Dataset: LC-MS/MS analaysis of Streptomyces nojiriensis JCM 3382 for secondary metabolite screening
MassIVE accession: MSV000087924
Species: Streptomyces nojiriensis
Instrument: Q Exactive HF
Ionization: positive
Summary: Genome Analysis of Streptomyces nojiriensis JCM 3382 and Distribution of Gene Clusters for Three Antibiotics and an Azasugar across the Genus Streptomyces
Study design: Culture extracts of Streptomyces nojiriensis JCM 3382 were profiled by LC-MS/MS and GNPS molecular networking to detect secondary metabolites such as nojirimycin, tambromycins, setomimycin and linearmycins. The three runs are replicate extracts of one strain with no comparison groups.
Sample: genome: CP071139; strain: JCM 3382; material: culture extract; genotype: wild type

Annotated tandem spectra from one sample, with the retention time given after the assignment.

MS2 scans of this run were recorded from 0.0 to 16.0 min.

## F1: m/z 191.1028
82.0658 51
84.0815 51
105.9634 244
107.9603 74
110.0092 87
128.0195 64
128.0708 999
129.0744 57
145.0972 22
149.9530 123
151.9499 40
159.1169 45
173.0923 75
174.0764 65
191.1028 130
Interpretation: Composition C7H15N2O4+; not identified further. Possibly formed in the source. Elutes at 10.88 min.
Fragment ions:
- m/z 82.0658 C5H8N+
- m/z 84.0815 C5H10N+
- m/z 128.0708 C6H10NO2+ (loss of CH5NO2)
- m/z 173.0923 C7H13N2O3+ (loss of H2O)
- m/z 174.0764 C7H12NO4+ (loss of NH3)
- m/z 191.1028 C7H15N2O4+ precursor

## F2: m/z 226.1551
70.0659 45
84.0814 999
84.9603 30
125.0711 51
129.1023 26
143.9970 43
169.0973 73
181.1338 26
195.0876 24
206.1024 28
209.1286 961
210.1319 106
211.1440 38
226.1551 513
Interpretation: Composition C11H20N3O2+; not identified further. Class: Carboxylic acids and derivatives. Elutes at 10.45 min.
Fragment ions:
- m/z 70.0659 C4H8N+
- m/z 84.0814 C5H10N+
- m/z 125.0711 C6H9N2O+
- m/z 169.0973 C8H13N2O2+ (loss of C3H7N)
- m/z 209.1286 C11H17N2O2+ (loss of NH3)
- m/z 226.1551 C11H20N3O2+ precursor

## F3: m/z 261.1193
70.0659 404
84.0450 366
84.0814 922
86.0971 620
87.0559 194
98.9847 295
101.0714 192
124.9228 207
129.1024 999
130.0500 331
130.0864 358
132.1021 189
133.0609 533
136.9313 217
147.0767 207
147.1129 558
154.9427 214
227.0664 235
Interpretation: Likely formula C9H16N4O5 ([M+H]+, ion C9H17N4O5+). Class: Carboxylic acids and derivatives. Elutes at 10.13 min.
Fragment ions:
- m/z 70.0659 C4H8N+
- m/z 84.0450 C4H6NO+
- m/z 84.0814 C5H10N+
- m/z 86.0971 C5H12N+
- m/z 87.0559 C3H7N2O+
- m/z 101.0714 C4H9N2O+
- m/z 129.1024 C6H13N2O+
- m/z 130.0500 C5H8NO3+
- m/z 130.0864 C6H12NO2+
- m/z 132.1021 C6H14NO2+
- m/z 133.0609 C4H9N2O3+
- m/z 147.0767 C5H11N2O3+
- m/z 147.1129 C6H15N2O2+

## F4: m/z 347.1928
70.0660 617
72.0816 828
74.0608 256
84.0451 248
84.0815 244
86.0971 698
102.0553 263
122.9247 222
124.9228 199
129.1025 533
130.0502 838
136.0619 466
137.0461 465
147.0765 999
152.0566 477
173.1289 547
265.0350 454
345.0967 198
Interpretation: Likely formula C14H26N4O6 ([M+H]+, ion C14H27N4O6+). Class: Polypeptides. Elutes at 9.54 min.
Fragment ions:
- m/z 70.0660 C4H8N+
- m/z 72.0816 C4H10N+
- m/z 74.0608 C3H8NO+
- m/z 84.0451 C4H6NO+
- m/z 84.0815 C5H10N+
- m/z 86.0971 C5H12N+
- m/z 102.0553 C4H8NO2+
- m/z 129.1025 C6H13N2O+
- m/z 130.0502 C5H8NO3+
- m/z 137.0461 C5H5N4O+
- m/z 147.0765 C5H11N2O3+
- m/z 152.0566 C4H10NO5+
- m/z 173.1289 C8H17N2O2+

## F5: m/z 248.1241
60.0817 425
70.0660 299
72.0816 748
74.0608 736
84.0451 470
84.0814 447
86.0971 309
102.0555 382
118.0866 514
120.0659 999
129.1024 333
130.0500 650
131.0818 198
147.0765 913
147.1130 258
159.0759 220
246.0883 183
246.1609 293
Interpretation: Likely formula C9H17N3O5 ([M+H]+, ion C9H18N3O5+). Elutes at 9.45 min.
Fragment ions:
- m/z 60.0817 C3H10N+
- m/z 70.0660 C4H8N+
- m/z 72.0816 C4H10N+
- m/z 74.0608 C3H8NO+
- m/z 84.0451 C4H6NO+
- m/z 84.0814 C5H10N+
- m/z 86.0971 C5H12N+
- m/z 102.0555 C4H8NO2+
- m/z 118.0866 C5H12NO2+
- m/z 120.0659 C4H10NO3+
- m/z 129.1024 C6H13N2O+
- m/z 130.0500 C5H8NO3+
- m/z 131.0818 C5H11N2O2+
- m/z 147.0765 C5H11N2O3+
- m/z 147.1130 C6H15N2O2+

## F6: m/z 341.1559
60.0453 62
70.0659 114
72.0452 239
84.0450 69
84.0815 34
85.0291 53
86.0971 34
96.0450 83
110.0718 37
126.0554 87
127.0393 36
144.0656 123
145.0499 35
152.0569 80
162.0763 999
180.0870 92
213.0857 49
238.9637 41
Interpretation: Likely formula C12H24N2O9 ([M+H]+, ion C12H25N2O9+). Class: Organooxygen compounds. Elutes at 11.28 min.
Structure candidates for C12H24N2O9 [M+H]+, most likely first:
- 0.30 Glycan Chitobiose, NC1C(OC2C(CO)OC(O)C(N)C2O)OC(CO)C(O)C1O
- 0.08 beta-GlcpN-(1->3)-GlcpN, NC1C(OC2C(N)C(O)OC(CO)C2O)OC(CO)C(O)C1O
- 0.06 lactosediamine, NC(C=O)C(O)C(OC1OC(CO)C(O)C(O)C1N)C(O)CO
- 0.04 NC1C(OC2OC(CO)C(O)C(O)C2N)OC(CO)C(O)C1O
- 0.04 NC1C(OC2C(O)CC(N)(O)OC2CO)OC(CO)C(O)C1O
- 0.48 other
Fragment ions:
- m/z 60.0453 C2H6NO+
- m/z 70.0659 C4H8N+
- m/z 72.0452 C3H6NO+
- m/z 84.0450 C4H6NO+
- m/z 85.0291 C4H5O2+
- m/z 96.0450 C5H6NO+
- m/z 126.0554 C6H8NO2+
- m/z 144.0656 C6H10NO3+
- m/z 162.0763 C6H12NO4+
- m/z 180.0870 C6H14NO5+

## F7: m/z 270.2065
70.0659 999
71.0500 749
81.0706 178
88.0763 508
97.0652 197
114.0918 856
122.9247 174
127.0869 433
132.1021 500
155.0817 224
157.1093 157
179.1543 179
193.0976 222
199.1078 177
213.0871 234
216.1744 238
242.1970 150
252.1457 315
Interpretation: Composition C15H28NO3+; not identified further. Elutes at 10.08 min.
Fragment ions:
- m/z 70.0659 C4H8N+
- m/z 71.0500 C4H7O+
- m/z 81.0706 C6H9+
- m/z 88.0763 C4H10NO+
- m/z 97.0652 C6H9O+
- m/z 114.0918 C6H12NO+
- m/z 132.1021 C6H14NO2+
- m/z 216.1744 C15H22N+ (loss of 3 H2O)

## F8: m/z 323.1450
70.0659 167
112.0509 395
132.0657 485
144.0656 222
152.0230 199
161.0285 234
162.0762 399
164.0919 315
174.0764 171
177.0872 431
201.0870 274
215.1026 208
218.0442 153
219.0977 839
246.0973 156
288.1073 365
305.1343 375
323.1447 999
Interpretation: Composition C12H23N2O8+; not identified further. Elutes at 10.41 min.
Fragment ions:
- m/z 70.0659 C4H8N+
- m/z 132.0657 C5H10NO3+
- m/z 144.0656 C6H10NO3+
- m/z 152.0230 C6H4N2O3+•
- m/z 162.0762 C6H12NO4+
- m/z 164.0919 C6H14NO4+
- m/z 174.0764 C7H12NO4+
- m/z 177.0872 C6H13N2O4+
- m/z 201.0870 C8H13N2O4+
- m/z 215.1026 C9H15N2O4+
- m/z 219.0977 C8H15N2O5+
- m/z 246.0973 C10H16NO6+ (loss of C2H7NO2)
- m/z 323.1447 C12H23N2O8+ precursor

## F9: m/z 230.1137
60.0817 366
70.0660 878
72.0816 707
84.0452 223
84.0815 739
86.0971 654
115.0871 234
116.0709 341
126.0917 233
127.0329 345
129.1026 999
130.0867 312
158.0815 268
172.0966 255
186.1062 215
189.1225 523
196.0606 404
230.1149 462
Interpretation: Likely formula C9H15N3O4 ([M+H]+, ion C9H16N3O4+). Elutes at 9.54 min.
Fragment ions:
- m/z 60.0817 C3H10N+
- m/z 70.0660 C4H8N+
- m/z 72.0816 C4H10N+
- m/z 84.0452 C4H6NO+
- m/z 84.0815 C5H10N+
- m/z 86.0971 C5H12N+
- m/z 115.0871 C5H11N2O+
- m/z 116.0709 C5H10NO2+
- m/z 126.0917 C7H12NO+
- m/z 129.1026 C6H13N2O+
- m/z 130.0867 C6H12NO2+
- m/z 158.0815 C7H12NO3+ (loss of C2H4N2O)
- m/z 172.0966 C8H14NO3+ (loss of CH2N2O)
- m/z 230.1149 C9H16N3O4+ precursor

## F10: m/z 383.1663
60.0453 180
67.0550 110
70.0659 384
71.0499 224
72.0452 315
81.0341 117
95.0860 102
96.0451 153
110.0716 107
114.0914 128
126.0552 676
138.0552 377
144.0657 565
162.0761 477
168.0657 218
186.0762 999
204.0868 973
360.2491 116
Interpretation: Likely formula C14H26N2O10 ([M+H]+, ion C14H27N2O10+). Elutes at 10.59 min.
Fragment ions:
- m/z 60.0453 C2H6NO+
- m/z 67.0550 C5H7+
- m/z 70.0659 C4H8N+
- m/z 71.0499 C4H7O+
- m/z 72.0452 C3H6NO+
- m/z 81.0341 C5H5O+
- m/z 95.0860 C7H11+
- m/z 96.0451 C5H6NO+
- m/z 114.0914 C6H12NO+
- m/z 126.0552 C6H8NO2+
- m/z 138.0552 C7H8NO2+
- m/z 144.0657 C6H10NO3+
- m/z 162.0761 C6H12NO4+
- m/z 168.0657 C8H10NO3+
- m/z 186.0762 C8H12NO4+
- m/z 204.0868 C8H14NO5+

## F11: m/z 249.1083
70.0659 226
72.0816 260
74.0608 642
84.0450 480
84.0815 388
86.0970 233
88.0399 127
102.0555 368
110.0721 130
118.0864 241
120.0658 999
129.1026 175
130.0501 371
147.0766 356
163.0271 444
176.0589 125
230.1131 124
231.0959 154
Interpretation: Likely formula C9H16N2O6 ([M+H]+, ion C9H17N2O6+). Class: Carboxylic acids and derivatives. Elutes at 9.75 min.
Structure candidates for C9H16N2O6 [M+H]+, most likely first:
- 0.33 gamma-glutamylthreonine, CC(O)C(NC(=O)CCC(N)C(=O)O)C(=O)O
- 0.67 other
Fragment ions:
- m/z 70.0659 C4H8N+
- m/z 72.0816 C4H10N+
- m/z 74.0608 C3H8NO+
- m/z 84.0450 C4H6NO+
- m/z 84.0815 C5H10N+
- m/z 86.0970 C5H12N+
- m/z 88.0399 C3H6NO2+
- m/z 102.0555 C4H8NO2+
- m/z 118.0864 C5H12NO2+
- m/z 120.0658 C4H10NO3+
- m/z 129.1026 C6H13N2O+
- m/z 130.0501 C5H8NO3+
- m/z 147.0766 C5H11N2O3+
- m/z 163.0271 C8H5NO3+•
- m/z 176.0589 C9H8N2O2+•

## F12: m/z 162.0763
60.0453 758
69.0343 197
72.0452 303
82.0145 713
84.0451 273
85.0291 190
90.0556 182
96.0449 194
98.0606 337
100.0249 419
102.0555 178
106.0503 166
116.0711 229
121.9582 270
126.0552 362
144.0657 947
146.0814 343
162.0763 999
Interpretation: Composition C6H12NO4+; not identified further. Elutes at 9.50 min.
Structure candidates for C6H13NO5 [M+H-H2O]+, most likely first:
- 0.45 Nojirimycin, OCC1NC(O)C(O)C(O)C1O
- 0.07 5-[(1S)-1,2-dihydroxyethyl]pyrrolidine-2,3,4-triol, OCC(O)C1NC(O)C(O)C1O
- 0.04 2-(hydroxymethyl)piperidine-2,3,4,5-tetrol, OCC1(O)NCC(O)C(O)C1O
- 0.03 1-hydroxy-2-(hydroxymethyl)piperidine-3,4,5-triol, OCC1C(O)C(O)C(O)CN1O
- 0.41 other
Fragment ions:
- m/z 60.0453 C2H6NO+
- m/z 69.0343 C4H5O+ (loss of C2H7NO3)
- m/z 72.0452 C3H6NO+ (loss of C3H6O3)
- m/z 84.0451 C4H6NO+ (loss of C2H6O3)
- m/z 85.0291 C4H5O2+ (loss of C2H7NO2)
- m/z 90.0556 C3H8NO2+ (loss of C3H4O2)
- m/z 96.0449 C5H6NO+ (loss of CH6O3)
- m/z 98.0606 C5H8NO+ (loss of CH2O2 + H2O)
- m/z 102.0555 C4H8NO2+ (loss of C2H4O2)
- m/z 106.0503 C3H8NO3+ (loss of C3H4O)
- m/z 116.0711 C5H10NO2+ (loss of CH2O2)
- m/z 126.0552 C6H8NO2+ (loss of 2 H2O)
- m/z 144.0657 C6H10NO3+ (loss of H2O)
- m/z 162.0763 C6H12NO4+ precursor

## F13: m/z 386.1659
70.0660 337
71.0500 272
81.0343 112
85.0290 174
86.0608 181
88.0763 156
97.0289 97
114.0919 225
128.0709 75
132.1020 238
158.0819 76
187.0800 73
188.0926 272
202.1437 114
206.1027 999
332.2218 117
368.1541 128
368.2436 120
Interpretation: Likely formula C14H27NO11 ([M+H]+, ion C14H28NO11+). Class: Organooxygen compounds. Elutes at 10.79 min.
Fragment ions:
- m/z 70.0660 C4H8N+
- m/z 71.0500 C4H7O+
- m/z 81.0343 C5H5O+
- m/z 85.0290 C4H5O2+
- m/z 86.0608 C4H8NO+
- m/z 88.0763 C4H10NO+
- m/z 97.0289 C5H5O2+
- m/z 114.0919 C6H12NO+
- m/z 128.0709 C6H10NO2+
- m/z 132.1020 C6H14NO2+
- m/z 158.0819 C7H12NO3+
- m/z 188.0926 C8H14NO4+
- m/z 202.1437 C10H20NO3+
- m/z 206.1027 C8H16NO5+

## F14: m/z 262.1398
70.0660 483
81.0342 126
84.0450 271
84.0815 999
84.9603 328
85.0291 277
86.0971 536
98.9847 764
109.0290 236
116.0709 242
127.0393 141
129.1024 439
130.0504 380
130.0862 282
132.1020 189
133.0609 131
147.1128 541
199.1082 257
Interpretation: Likely formula C10H19N3O5 ([M+H]+, ion C10H20N3O5+). Elutes at 11.28 min.
Fragment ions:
- m/z 70.0660 C4H8N+
- m/z 81.0342 C5H5O+
- m/z 84.0450 C4H6NO+
- m/z 84.0815 C5H10N+
- m/z 85.0291 C4H5O2+
- m/z 86.0971 C5H12N+
- m/z 109.0290 C6H5O2+
- m/z 116.0709 C5H10NO2+
- m/z 127.0393 C6H7O3+
- m/z 129.1024 C6H13N2O+
- m/z 130.0504 C5H8NO3+
- m/z 130.0862 C6H12NO2+
- m/z 132.1020 C6H14NO2+
- m/z 133.0609 C4H9N2O3+
- m/z 147.1128 C6H15N2O2+
- m/z 199.1082 C9H15N2O3+ (loss of CH5NO2)

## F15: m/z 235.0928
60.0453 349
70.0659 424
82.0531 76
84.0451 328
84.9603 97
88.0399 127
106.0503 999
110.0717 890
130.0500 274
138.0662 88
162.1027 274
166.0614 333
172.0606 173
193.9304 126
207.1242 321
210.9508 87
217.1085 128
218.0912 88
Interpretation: Likely formula C8H14N2O6 ([M+H]+, ion C8H15N2O6+). Elutes at 10.70 min.
Structure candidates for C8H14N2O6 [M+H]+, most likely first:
- 0.43 NC(CCC(=O)NC(CO)C(=O)O)C(=O)O
- 0.05 H-glu-ser-oh, NC(CCC(=O)O)C(=O)NC(CO)C(=O)O
- 0.52 other
Fragment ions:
- m/z 60.0453 C2H6NO+
- m/z 70.0659 C4H8N+
- m/z 84.0451 C4H6NO+
- m/z 88.0399 C3H6NO2+
- m/z 106.0503 C3H8NO3+
- m/z 130.0500 C5H8NO3+
- m/z 172.0606 C7H10NO4+ (loss of CH5NO2)

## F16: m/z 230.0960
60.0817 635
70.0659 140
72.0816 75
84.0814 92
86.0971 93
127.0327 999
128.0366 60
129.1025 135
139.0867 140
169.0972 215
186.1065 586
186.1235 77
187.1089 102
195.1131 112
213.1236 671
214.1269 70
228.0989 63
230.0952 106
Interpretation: Composition C9H16N3O2S+; not identified further. Elutes at 11.06 min.
Fragment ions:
- m/z 60.0817 C3H10N+
- m/z 70.0659 C4H8N+
- m/z 72.0816 C4H10N+
- m/z 84.0814 C5H10N+
- m/z 86.0971 C5H12N+
- m/z 127.0327 C5H7N2S+
- m/z 129.1025 C6H13N2O+
- m/z 139.0867 C7H11N2O+ (loss of C2H5NOS)
- m/z 169.0972 C8H13N2O2+ (loss of CH3NS)
- m/z 186.1065 C8H16N3S+ (loss of CO2)
- m/z 186.1235 C8H16N3O2+ (loss of CS)
- m/z 230.0952 C9H16N3O2S+ precursor

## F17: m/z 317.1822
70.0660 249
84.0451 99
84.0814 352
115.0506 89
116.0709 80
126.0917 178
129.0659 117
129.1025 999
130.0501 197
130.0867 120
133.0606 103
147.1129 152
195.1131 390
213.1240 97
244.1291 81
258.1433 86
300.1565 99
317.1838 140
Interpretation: Likely formula C13H24N4O5 ([M+H]+, ion C13H25N4O5+). Elutes at 10.33 min.
Fragment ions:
- m/z 70.0660 C4H8N+
- m/z 84.0451 C4H6NO+
- m/z 84.0814 C5H10N+
- m/z 115.0506 C4H7N2O2+
- m/z 116.0709 C5H10NO2+
- m/z 126.0917 C7H12NO+
- m/z 129.0659 C5H9N2O2+
- m/z 129.1025 C6H13N2O+
- m/z 130.0501 C5H8NO3+
- m/z 130.0867 C6H12NO2+
- m/z 133.0606 C4H9N2O3+
- m/z 147.1129 C6H15N2O2+
- m/z 195.1131 C10H15N2O2+
- m/z 213.1240 C10H17N2O3+
- m/z 244.1291 C10H18N3O4+ (loss of C3H7NO)
- m/z 300.1565 C13H22N3O5+ (loss of NH3)
- m/z 317.1838 C13H25N4O5+ precursor

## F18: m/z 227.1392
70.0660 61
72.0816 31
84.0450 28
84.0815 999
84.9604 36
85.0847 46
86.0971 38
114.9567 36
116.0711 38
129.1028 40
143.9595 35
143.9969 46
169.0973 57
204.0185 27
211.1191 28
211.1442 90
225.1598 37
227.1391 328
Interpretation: Likely formula C11H18N2O3 ([M+H]+, ion C11H19N2O3+). Elutes at 9.64 min.
Structure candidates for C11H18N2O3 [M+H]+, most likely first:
- 0.18 1-(piperidine-2-carbonyl)pyrrolidine-2-carboxylic acid, O=C(O)C1CCCN1C(=O)C1CCCCN1
- 0.03 CC1(C(=O)N2CCCC2C(=O)O)CCCN1
- 0.79 other
Fragment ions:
- m/z 70.0660 C4H8N+
- m/z 84.0815 C5H10N+
- m/z 129.1028 C6H13N2O+ (loss of C5H6O2)
- m/z 169.0973 C8H13N2O2+ (loss of C3H6O)
- m/z 227.1391 C11H19N2O3+ precursor
